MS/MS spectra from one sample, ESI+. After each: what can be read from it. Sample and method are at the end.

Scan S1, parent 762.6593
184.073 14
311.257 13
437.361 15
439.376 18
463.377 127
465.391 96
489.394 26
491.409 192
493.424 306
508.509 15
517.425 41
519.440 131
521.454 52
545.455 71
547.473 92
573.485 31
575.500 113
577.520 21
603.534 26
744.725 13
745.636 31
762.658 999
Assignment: [M+NH4]+ of TG 44:3, C47H84O6 (rule-based lipid annotation). Sum composition; the individual chains are not resolved. Eluted at 563 s.
Peak formulas, by exact mass: 311.257 = C19H35O3+; 437.361 = C27H49O4+; 439.376 = C27H51O4+; 463.377 = C29H51O4+; 465.391 = C29H53O4+; 489.394 = C31H53O4+; 491.409 = C31H55O4+; 493.424 = C31H57O4+; 508.509 = C33H66NO2+; 517.425 = C33H57O4+; 519.440 = C33H59O4+; 521.454 = C33H61O4+; 545.455 = C35H61O4+; 547.473 = C35H63O4+; 573.485 = C37H65O4+; 575.500 = C37H67O4+; 577.520 = C37H69O4+; 603.534 = C39H71O4+; 745.636 = C47H85O6+ (NH3 lost); 762.658 = C47H88NO6+ (precursor)

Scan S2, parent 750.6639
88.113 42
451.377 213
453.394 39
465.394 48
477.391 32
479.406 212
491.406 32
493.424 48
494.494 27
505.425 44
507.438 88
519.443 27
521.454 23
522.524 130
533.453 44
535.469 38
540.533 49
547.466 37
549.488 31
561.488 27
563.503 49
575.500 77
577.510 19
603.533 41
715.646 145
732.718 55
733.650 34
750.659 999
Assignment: Composition C46H88NO6+; not identified further. Likely class: Glycerolipids. Eluted at 565 s.
Peak formulas, by exact mass: 451.377 = C28H51O4+; 453.394 = C28H53O4+; 465.394 = C29H53O4+; 477.391 = C30H53O4+; 479.406 = C30H55O4+; 491.406 = C31H55O4+; 493.424 = C31H57O4+; 494.494 = C32H64NO2+; 505.425 = C32H57O4+; 507.438 = C32H59O4+; 519.443 = C33H59O4+; 521.454 = C33H61O4+; 522.524 = C34H68NO2+; 533.453 = C34H61O4+; 535.469 = C34H63O4+; 540.533 = C34H70NO3+; 549.488 = C35H65O4+; 561.488 = C36H65O4+; 563.503 = C36H67O4+; 575.500 = C37H67O4+; 603.533 = C39H71O4+; 715.646 = C46H85NO4+•; 750.659 = C46H88NO6+ (precursor)

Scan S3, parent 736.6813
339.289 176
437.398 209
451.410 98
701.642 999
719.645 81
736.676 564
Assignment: Lipid: DG 43:2 (C46H86O5, [M+NH4]+). Eluted at 570 s.
Peak formulas, by exact mass: 339.289 = C21H39O3+; 437.398 = C28H53O3+; 701.642 = C46H85O4+ (H2O + NH3 lost); 736.676 = C46H90NO5+ (precursor)

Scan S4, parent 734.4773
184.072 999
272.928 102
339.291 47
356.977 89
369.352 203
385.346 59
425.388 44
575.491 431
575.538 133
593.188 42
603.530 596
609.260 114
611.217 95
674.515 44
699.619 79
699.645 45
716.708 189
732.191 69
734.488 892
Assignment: Level 4: C41H69NO8P+. Eluted at 570 s.
Peak formulas, by exact mass: 184.072 = C5H15NO4P+; 339.291 = C21H39O3+; 369.352 = C27H45+; 385.346 = C27H45O+

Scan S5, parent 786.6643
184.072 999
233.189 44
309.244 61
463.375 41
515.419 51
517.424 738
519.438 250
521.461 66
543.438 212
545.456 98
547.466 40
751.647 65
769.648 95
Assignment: triacylglycerol; TG 46:5; C49H84O6; [M+NH4]+. Eluted at 565 s.
Peak formulas, by exact mass: 233.189 = C16H25O+; 463.375 = C29H51O4+; 517.424 = C33H57O4+; 519.438 = C33H59O4+; 543.438 = C35H59O4+; 545.456 = C35H61O4+

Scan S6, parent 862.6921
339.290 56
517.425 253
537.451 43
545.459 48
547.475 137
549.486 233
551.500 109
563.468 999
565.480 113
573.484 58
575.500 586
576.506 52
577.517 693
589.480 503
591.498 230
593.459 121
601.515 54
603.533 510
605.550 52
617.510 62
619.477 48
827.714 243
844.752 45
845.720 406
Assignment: Lipid: TG 52:9 (C55H88O6, [M+NH4]+). Only the total of carbons and double bonds is known. Eluted at 565 s.
Peak formulas, by exact mass: 339.290 = C21H39O3+; 517.425 = C33H57O4+; 537.451 = C33H61O5+; 549.486 = C35H65O4+; 551.500 = C35H67O4+; 563.468 = C35H63O5+; 565.480 = C35H65O5+; 573.484 = C37H65O4+; 575.500 = C37H67O4+; 577.517 = C37H69O4+; 589.480 = C37H65O5+; 591.498 = C37H67O5+; 593.459 = C39H61O4+; 601.515 = C39H69O4+; 603.533 = C39H71O4+; 605.550 = C39H73O4+; 617.510 = C39H69O5+

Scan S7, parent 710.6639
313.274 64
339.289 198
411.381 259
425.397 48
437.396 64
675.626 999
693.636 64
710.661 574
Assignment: Lipid: DG 18:1_23:0 (C44H84O5, [M+NH4]+). Eluted at 567 s.
Peak formulas, by exact mass: 313.274 = C19H37O3+; 339.289 = C21H39O3+; 411.381 = C26H51O3+; 425.397 = C27H53O3+; 437.396 = C28H53O3+; 675.626 = C44H83O4+ (H2O + NH3 lost); 693.636 = C44H85O5+ (NH3 lost); 710.661 = C44H88NO5+ (precursor)

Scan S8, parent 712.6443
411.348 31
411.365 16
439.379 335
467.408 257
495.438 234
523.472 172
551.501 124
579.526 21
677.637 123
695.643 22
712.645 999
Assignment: Level 3: TG 40:0 | C43H82O6 | [M+NH4]+. Only the total of carbons and double bonds is known. Eluted at 569 s.
Peak formulas, by exact mass: 411.348 = C25H47O4+; 439.379 = C27H51O4+; 467.408 = C29H55O4+; 495.438 = C31H59O4+; 523.472 = C33H63O4+; 551.501 = C35H67O4+; 712.645 = C43H86NO6+ (precursor)

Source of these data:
Sample origin: Homo sapiens
Treatment: BSA-oleate
Material: HuH-7_Lok liver cell line cells
Strain: HuH-7_Lok
Medium: delipidated serum DMEM
Dose: 200 µM oleate for 24 h
Genotype: GCKR knockdown (shRNA)
Dataset: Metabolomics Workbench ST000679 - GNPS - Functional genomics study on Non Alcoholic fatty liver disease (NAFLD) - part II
